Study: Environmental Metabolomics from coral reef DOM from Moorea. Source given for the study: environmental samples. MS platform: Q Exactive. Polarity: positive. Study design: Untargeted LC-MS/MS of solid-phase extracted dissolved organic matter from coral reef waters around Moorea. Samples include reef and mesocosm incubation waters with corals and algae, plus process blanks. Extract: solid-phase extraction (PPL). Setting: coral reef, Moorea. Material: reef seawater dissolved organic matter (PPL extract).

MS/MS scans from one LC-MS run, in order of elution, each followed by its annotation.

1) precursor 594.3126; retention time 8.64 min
559.277 16 C27H43O12+ (loss of H2O + NH3)
431.227 7 C21H35O9+
373.186 31 C18H29O8+
245.138 34 C12H21O5+
242.979 8
227.128 9 C12H19O4+
187.097 100 C9H15O4+
169.086 13 C9H13O3+
147.065 4 C6H11O4+
129.055 18 C6H9O3+
111.044 34 C6H7O2+
101.060 13 C5H9O2+
95.085 3
83.049 6 C5H7O+
Best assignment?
C27H48NO13+; most likely C27H44O13 as [M+NH4]+. No structure assigned. Likely class: Carboxylic acids and derivatives. (p = 0.98)

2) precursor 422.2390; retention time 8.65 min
387.202 100 C19H31O8+ (loss of H2O + NH3)
245.138 63 C12H21O5+
217.107 29 C10H17O5+
213.112 23 C11H17O4+
189.112 28 C9H17O4+
185.081 15 C9H13O4+
161.081 16 C7H13O4+
157.086 19 C8H13O3+
143.070 16 C7H11O3+
129.055 20 C6H9O3+
115.075 19 C6H11O2+
111.081 24 C7H11O+
111.044 41 C6H7O2+
83.086 24 C6H11+
Annotation?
C19H36NO9+; most likely C19H32O9 as [M+NH4]+. No structure assigned. (p = 1.00)

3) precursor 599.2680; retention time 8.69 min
599.268 100 precursor
453.210 10 C21H34NaO9+
413.179 18 C18H30NaO9+
395.168 9 C18H28NaO8+
355.137 18 C15H24NaO8+
267.120 5 C12H20NaO5+
245.138 4 C12H21O5+
227.089 11 C9H16NaO5+
209.079 5 C9H14NaO4+
187.097 9 C9H15O4+
169.047 6 C6H10NaO4+
129.055 5 C6H9O3+
111.044 8 C6H7O2+
101.060 4 C5H9O2+
Which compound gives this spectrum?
C27H44NaO13+; most likely C27H44O13 as [M+Na]+. No structure assigned. (p = 0.99)

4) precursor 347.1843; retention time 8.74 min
347.184 100 precursor
329.174 9 C20H25O4+ (loss of H2O)
283.170 6 C19H23O2+ (loss of CH2O2 + H2O)
279.232 15
145.101 6 C11H13+
133.101 8 C10H13+
123.117 6 C9H15+
121.101 9 C9H13+
119.085 7 C9H11+
109.101 11 C8H13+
107.086 10 C8H11+
95.086 19 C7H11+
93.070 8 C7H9+
81.070 15 C6H9+
What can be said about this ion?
Composition C20H27O5+; not identified further. (p = 1.00)

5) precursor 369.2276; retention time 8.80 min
313.164 1
263.164 13 C16H23O3+
219.138 4 C14H19O2+
207.102 100 C12H15O3+
177.127 86 C12H17O+
163.075 18 C10H11O2+
161.096 2
151.096 1
133.086 4 C6H13O3+
121.065 71 C8H9O+
89.060 4 C4H9O2+
87.044 64 C4H7O2+
What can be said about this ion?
Composition C20H33O6+; not identified further. Likely class: Benzene and substituted derivatives. (p = 1.00)

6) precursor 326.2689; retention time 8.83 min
308.258 100 C19H34NO2+ (loss of H2O)
290.248 8 C19H32NO+ (loss of 2 H2O)
278.248 5 C18H32NO+ (loss of CH4O2)
181.159 6 C12H21O+
112.076 9 C6H10NO+
110.060 7 C6H8NO+
97.101 14 C7H13+
94.065 12 C6H8N+
93.070 6 C7H9+
91.054 5 C7H7+
83.086 9 C6H11+
82.065 45 C5H8N+
81.070 5 C6H9+
80.050 5 C5H6N+
What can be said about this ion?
Composition C19H36NO3+; not identified further. (p = 0.99)

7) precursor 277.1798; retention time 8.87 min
277.179 8 precursor
249.185 4 C16H25O2+ (loss of CO)
231.174 7 C16H23O+ (loss of CH2O2)
203.180 6 C15H23+ (loss of C2H2O3)
175.112 5 C12H15O+
161.096 6 C11H13O+
149.096 3
147.117 5 C11H15+
137.060 100 C8H9O2+
135.117 4 C10H15+
111.044 13 C6H7O2+
109.065 6 C7H9O+
95.086 4
81.070 12 C6H9+
Identity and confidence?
Composition C17H25O3+; not identified further. (p = 1.00)

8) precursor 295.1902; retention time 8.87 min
295.190 17 precursor
277.180 34 C17H25O3+ (loss of H2O)
249.185 11 C16H25O2+ (loss of CH2O2)
231.174 13 C16H23O+ (loss of CH2O2 + H2O)
213.164 4
203.179 9 C15H23+ (loss of C2H4O4)
175.112 5 C12H15O+
161.096 6 C11H13O+
149.096 4 C10H13O+
147.117 6 C11H15+
137.060 100 C8H9O2+
135.117 5 C10H15+
111.044 14 C6H7O2+
81.070 8 C6H9+
What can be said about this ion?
Composition C17H27O4+; not identified further. (p = 0.99)

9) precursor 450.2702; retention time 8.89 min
415.233 90 C21H35O8+ (loss of H2O + NH3)
259.154 29 C13H23O5+
231.123 37 C11H19O5+
227.128 10 C12H19O4+
213.112 100 C11H17O4+
203.128 26 C10H19O4+
175.097 34 C8H15O4+
157.086 13 C8H13O3+
135.080 9 C9H11O+
125.096 32 C8H13O+
111.080 18 C7H11O+
107.086 9 C8H11+
97.101 18 C7H13+
83.086 28 C6H11+
Best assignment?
C21H40NO9+; most likely C21H36O9 as [M+NH4]+. No structure assigned. (p = 1.00)

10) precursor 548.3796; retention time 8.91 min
513.343 27 C28H49O8+ (loss of H2O + NH3)
457.281 28
275.200 23 C18H27O2+
231.175 23 C16H23O+
219.139 25 C14H19O2+
177.112 20 C8H17O4+
175.112 35 C12H15O+
161.096 15 C11H13O+
147.081 21 C10H11O+
133.086 76 C6H13O3+
133.065 32 C9H9O+
121.065 13 C8H9O+
89.060 100 C4H9O2+
87.044 22 C4H7O2+
Identity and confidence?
C28H54NO9+; most likely C28H50O9 as [M+NH4]+. No structure assigned. (p = 0.99)

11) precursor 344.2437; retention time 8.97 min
344.243 9 precursor
312.217 11 C17H30NO4+ (loss of CH4O)
217.144 1
184.133 2
146.118 17 C7H16NO2+
139.112 3
129.091 27 C7H13O2+
129.055 3
121.101 3
114.091 100 C6H12NO+
111.044 1
97.065 3
93.070 1
79.055 1
Annotation?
Composition C18H34NO5+; not identified further. Likely class: Fatty Acyls. (p = 1.00)

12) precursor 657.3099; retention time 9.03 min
657.310 100 precursor
453.210 20 C21H34NaO9+
413.179 36 C18H30NaO9+
267.120 9 C12H20NaO5+
245.138 7 C12H21O5+
227.128 3 C12H19O4+
227.089 21 C9H16NaO5+
209.079 2 C9H14NaO4+
187.097 7 C9H15O4+
169.086 3 C9H13O3+
129.055 5 C6H9O3+
125.096 2 C8H13O+
111.044 11 C6H7O2+
101.060 3 C5H9O2+
What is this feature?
C30H50NaO14+; most likely C30H50O14 as [M+Na]+. No structure assigned. Likely class: Carboxylic acids and derivatives. (p = 0.96)

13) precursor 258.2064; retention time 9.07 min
226.180 100 C13H24NO2+ (loss of CH4O)
208.169 7 C13H22NO+ (loss of CH6O2)
198.185 5 C12H24NO+ (loss of C2H4O2)
181.158 11 C12H21O+ (loss of C2H7NO2)
180.174 26 C12H22N+ (loss of C2H6O3)
173.132 9 C13H17+ (loss of CH11NO3)
163.148 24 C12H19+ (loss of C2H9NO3)
121.101 7 C9H13+
107.085 9 C8H11+
97.101 6 C7H13+
95.085 9 C7H11+
93.070 4 C7H9+
83.086 8 C6H11+
81.070 11 C6H9+
What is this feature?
Composition C14H28NO3+; not identified further. Likely class: Fatty Acyls. (p = 1.00)

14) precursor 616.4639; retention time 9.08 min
447.348 8
291.217 3
233.175 13 C12H25O4+
177.112 3
175.133 40 C9H19O3+
133.086 9 C6H13O3+
117.091 100 C6H13O2+
115.075 13 C6H11O2+
101.096 3
99.081 4 C6H11O+
97.065 2
89.060 14 C4H9O2+
87.044 12 C4H7O2+
83.086 2
What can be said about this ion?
PPG (10), CC(O)COC(C)COC(C)COC(C)COC(C)COC(C)COC(C)COC(C)COC(C)COC(C)CO or a close isomer (C30H62O11, [M+NH4]+). Likely class: Organooxygen compounds. (p = 0.93).
Candidates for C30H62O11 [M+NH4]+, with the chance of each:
PPG (10), CC(O)COC(C)COC(C)COC(C)COC(C)COC(C)COC(C)COC(C)COC(C)COC(C)CO: 0.47
CC(O)COC(C)COC(C)COC(C)COC(C)COCC(C)OCC(C)OCC(C)OCC(C)OCC(C)O: 0.10
something else: 0.43

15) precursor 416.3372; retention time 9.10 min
416.338 80 precursor
339.253 10 C20H35O4+ (loss of C3H11NO)
291.196 3
237.221 4
219.211 2
151.112 4 C10H15O+
144.102 3
135.117 3
121.101 3
109.101 2
107.086 2
95.086 4
85.029 100 C4H5O2+
81.070 4 C6H9+
Identity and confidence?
acylcarnitine; CAR 16:0;O; C23H45NO5; [M+H]+.

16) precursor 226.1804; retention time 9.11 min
226.181 100 precursor
198.186 9
181.159 11 C12H21O+ (loss of CH3NO)
180.175 76 C12H22N+ (loss of CH2O2)
173.132 9 C13H17+ (loss of 2 H2O + NH3)
163.148 33 C12H19+ (loss of CH5NO2)
162.008 15
121.101 14 C9H13+
107.086 17 C8H11+
97.101 17 C7H13+
95.086 22 C7H11+
93.070 11 C7H9+
83.086 25 C6H11+
81.070 25 C6H9+
Annotation?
Level 3: related to the [M+H-H2O]+ ion of Brassylic acid, O=C(O)CCCCCCCCCCCC(=O)O, with +HN -O (-0.9840 Da). That gives C13H24NO2+. The scaffold is a hypothesis. Co-elutes with 13, which gives this ion as a fragment: possibly formed in the source.

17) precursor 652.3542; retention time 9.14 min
617.317 25 C30H49O13+ (loss of H2O + NH3)
559.275 21 C27H43O12+ (loss of C3H11NO2)
431.228 21 C21H35O9+
373.186 38 C18H29O8+
245.138 100 C12H21O5+
227.128 26 C12H19O4+
187.097 100 C9H15O4+
169.086 28 C9H13O3+
147.065 8 C6H11O4+
141.091 3
129.055 29 C6H9O3+
111.044 59 C6H7O2+
101.060 19 C5H9O2+
83.049 10 C5H7O+
What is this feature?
C30H54NO14+; most likely C30H50O14 as [M+NH4]+. No structure assigned. Likely class: Carboxylic acids and derivatives. (p = 0.92)

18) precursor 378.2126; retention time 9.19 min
225.112 4
201.112 100 C10H17O4+
181.086 5 C10H13O3+
163.075 13 C10H11O2+
161.081 5 C7H13O4+
143.070 9 C7H11O3+
137.060 31 C8H9O2+
135.044 3
129.055 7 C6H9O3+
115.075 7 C6H11O2+
111.044 20 C6H7O2+
109.065 4
109.028 5 C6H5O2+
97.065 2
What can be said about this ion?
C17H32NO8+; most likely C17H28O8 as [M+NH4]+. No structure assigned. (p = 0.96)

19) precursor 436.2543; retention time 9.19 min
401.218 100 C20H33O8+ (loss of H2O + NH3)
259.154 80 C13H23O5+
245.138 45 C12H21O5+
231.123 36 C11H19O5+
203.127 23 C10H19O4+
189.112 42 C9H17O4+
175.097 24 C8H15O4+
143.070 47 C7H11O3+
134.096 97
125.096 49 C8H13O+
111.081 48 C7H11O+
100.112 72
85.029 49 C4H5O2+
83.086 26 C6H11+
Best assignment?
Composition C20H38NO9+; not identified further. Likely class: Glycerolipids. (p = 0.99)

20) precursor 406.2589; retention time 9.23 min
406.262 45 precursor
185.132 44 C14H17+
161.096 53 C11H13O+
149.096 59 C10H13O+
135.080 42 C9H11O+
133.101 48 C10H13+
119.086 55 C9H11+
109.065 92 C7H9O+
105.070 40 C8H9+
99.081 57 C6H11O+
97.065 48 C6H9O+
95.086 44 C7H11+
90.055 100 C3H8NO2+
81.070 46 C6H9+
Identity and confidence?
Composition C23H36NO5+; not identified further. (p = 1.00)

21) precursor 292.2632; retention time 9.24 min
292.264 67 precursor
247.206 100 C17H27O+ (loss of C2H7N)
191.143 11 C13H19O+
177.127 6 C12H17O+
166.123 2
163.112 60 C11H15O+
149.096 7 C10H13O+
135.117 2
135.080 6 C9H11O+
109.101 2
95.086 3
85.101 2
83.086 2
81.070 2
What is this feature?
Composition C19H34NO+; not identified further. Likely class: Benzene and substituted derivatives. (p = 1.00)

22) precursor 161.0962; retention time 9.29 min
161.096 100 precursor
143.086 5 C11H11+ (loss of H2O)
133.101 7 C10H13+ (loss of CO)
133.065 6 C9H9O+ (loss of C2H4)
129.055 3
128.062 1
119.086 31 C9H11+ (loss of C2H2O)
117.070 2 C9H9+ (loss of C2H4O)
115.075 4
111.044 4
105.070 9 C8H9+ (loss of C3H4O)
101.060 1
91.054 9 C7H7+ (loss of C4H6O)
79.054 1
Identity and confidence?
Composition C11H13O+; not identified further. (p = 1.00) May be an in-source fragment of 20.

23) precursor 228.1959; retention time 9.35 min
228.196 15 precursor
211.169 12 C13H23O2+ (loss of NH3)
193.159 34 C13H21O+ (loss of H2O + NH3)
175.148 82 C13H19+ (loss of 2 H2O + NH3)
151.148 13 C11H19+ (loss of C2H7NO2)
147.117 14 C11H15+ (loss of C2H11NO2)
133.101 23 C10H13+ (loss of C3H13NO2)
119.086 19 C9H11+
111.080 12 C7H11O+
109.101 65 C8H13+
97.101 28 C7H13+
95.086 100 C7H11+
83.086 35 C6H11+
81.070 37 C6H9+
Best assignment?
Composition C13H26NO2+; not identified further. Likely class: Fatty Acyls. (p = 1.00)

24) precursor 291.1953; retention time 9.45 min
291.194 54 precursor
273.185 18 C18H25O2+ (loss of H2O)
273.149 13
249.233 48
245.190 13 C17H25O+ (loss of CH2O2)
147.117 12 C11H15+
137.060 100 C8H9O2+
121.101 13 C9H13+
119.086 12 C9H11+
111.044 15 C6H7O2+
107.086 15 C8H11+
95.086 15 C7H11+
93.070 13 C7H9+
81.070 20 C6H9+
What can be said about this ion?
Composition C18H27O3+; not identified further. (p = 1.00)

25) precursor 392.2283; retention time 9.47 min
361.186 6 C17H29O8+ (loss of CH5N)
215.128 100 C11H19O4+
191.107 3
183.102 10 C10H15O3+
161.081 53 C7H13O4+
143.070 45 C7H11O3+
133.101 3
129.055 25 C6H9O3+
115.075 29 C6H11O2+
111.044 44 C6H7O2+
107.086 3
97.065 6 C6H9O+
95.086 3
83.049 7 C5H7O+
What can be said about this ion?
C18H34NO8+; most likely C18H30O8 as [M+NH4]+. No structure assigned. (p = 0.98).
Candidates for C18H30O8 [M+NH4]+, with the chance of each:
COC(=O)CCCCC(=O)OCCCCOC(=O)CCCCC(=O)OC: 0.27
something else: 0.73

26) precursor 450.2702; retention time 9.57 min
415.233 100 C21H35O8+ (loss of H2O + NH3)
259.154 16 C13H23O5+
245.138 72 C12H21O5+
231.123 14 C11H19O5+
227.128 10 C12H19O4+
213.112 38 C11H17O4+
189.112 49 C9H17O4+
175.097 25 C8H15O4+
157.086 32 C8H13O3+
143.070 20 C7H11O3+
139.075 21 C8H11O2+
125.096 20 C8H13O+
111.081 50 C7H11O+
83.086 38 C6H11+
Which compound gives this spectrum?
C21H40NO9+; most likely C21H36O9 as [M+NH4]+. No structure assigned. (p = 1.00)

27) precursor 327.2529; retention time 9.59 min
309.242 43 C19H33O3+ (loss of H2O)
295.227 37 C18H31O3+ (loss of CH4O)
277.216 100 C18H29O2+ (loss of CH6O2)
217.144 36 C11H21O4+
183.138 31 C11H19O2+
155.107 23 C9H15O2+
149.096 23 C10H13O+
139.112 74 C9H15O+
121.101 73 C9H13+
113.096 42 C7H13O+
95.086 37 C7H11+
93.070 28 C7H9+
85.101 33 C6H13+
81.070 32 C6H9+
Identity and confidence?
C19H35O4+; most likely C19H34O4 as [M+H]+. No structure assigned. Likely class: Fatty Acyls. (p = 0.95)

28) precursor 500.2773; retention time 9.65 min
359.258 100 C23H35O3+
145.101 15 C11H13+
133.101 15 C10H13+
131.086 25 C10H11+
129.055 15 C6H9O3+
119.086 22 C9H11+
117.070 17 C9H9+
107.086 17 C8H11+
105.070 20 C8H9+
95.086 23 C7H11+
93.070 30 C7H9+
91.054 31 C7H7+
81.070 23 C6H9+
79.054 26 C6H7+
Identity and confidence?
Lipid: LPE 20:5 (C25H42NO7P, [M+H]+).

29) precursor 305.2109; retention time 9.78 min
305.210 15 precursor
259.206 7 C18H27O+ (loss of CH2O2)
175.112 6 C12H15O+
161.096 7 C11H13O+
147.117 6 C11H15+
137.060 100 C8H9O2+
121.101 5 C9H13+
111.044 13 C6H7O2+
109.101 6 C8H13+
109.065 7 C7H9O+
107.086 6 C8H11+
95.086 9 C7H11+
93.070 5 C7H9+
81.070 14 C6H9+
Identity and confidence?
Composition C19H29O3+; not identified further. (p = 0.98)

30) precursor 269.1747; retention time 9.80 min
237.149 6 C14H21O3+ (loss of CH4O)
195.138 100 C12H19O2+ (loss of C3H6O2)
193.159 9 C13H21O+ (loss of C2H4O3)
191.143 8 C13H19O+ (loss of C2H6O3)
167.143 8 C11H19O+
151.148 11 C11H19+
149.133 15 C11H17+
139.075 12 C8H11O2+
137.096 9 C9H13O+
135.081 12 C9H11O+
123.117 8 C9H15+
109.101 22 C8H13+
107.086 6 C8H11+
95.086 9 C7H11+
Annotation?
C15H25O4+; most likely C15H24O4 as [M+H]+. No structure assigned. (p = 0.91)

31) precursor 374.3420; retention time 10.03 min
374.342 100 precursor
292.263 2 C19H34NO+ (loss of C6H10)
261.221 2 C18H29O+
248.201 2 C16H26NO+
191.143 1 C13H19O+
166.123 2 C10H16NO+
135.080 3 C9H11O+
127.148 1 C9H19+
126.128 2 C8H16N+
114.128 11 C7H16N+
85.101 12 C6H13+
83.086 1 C6H11+
What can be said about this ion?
C25H44NO+; most likely C25H43NO as [M+H]+. No structure assigned. (p = 0.94)

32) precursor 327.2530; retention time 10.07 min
309.242 40 C19H33O3+ (loss of H2O)
277.216 88 C18H29O2+ (loss of CH6O2)
183.138 32 C11H19O2+
165.127 30 C11H17O+
155.107 24 C9H15O2+
149.096 32 C10H13O+
147.117 23 C11H15+
139.112 58 C9H15O+
121.101 69 C9H13+
113.096 100 C7H13O+
95.086 60 C7H11+
93.070 30 C7H9+
85.101 75 C6H13+
81.070 35 C6H9+
Which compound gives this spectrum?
C19H35O4+; most likely C19H34O4 as [M+H]+. No structure assigned. Likely class: Fatty Acyls. (p = 0.95)

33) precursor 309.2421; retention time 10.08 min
309.242 50 precursor
277.216 100 C18H29O2+ (loss of CH4O)
165.128 26 C11H17O+
151.112 13 C10H15O+
125.096 18 C8H13O+
121.101 14 C9H13+
113.096 14 C7H13O+
109.101 14 C8H13+
107.086 15 C8H11+
97.101 12 C7H13+
95.086 18 C7H11+
93.070 16 C7H9+
85.101 13 C6H13+
81.070 17 C6H9+
Best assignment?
Composition C19H33O3+; not identified further. Likely class: Fatty Acyls. (p = 1.00) May be an in-source fragment of 32.
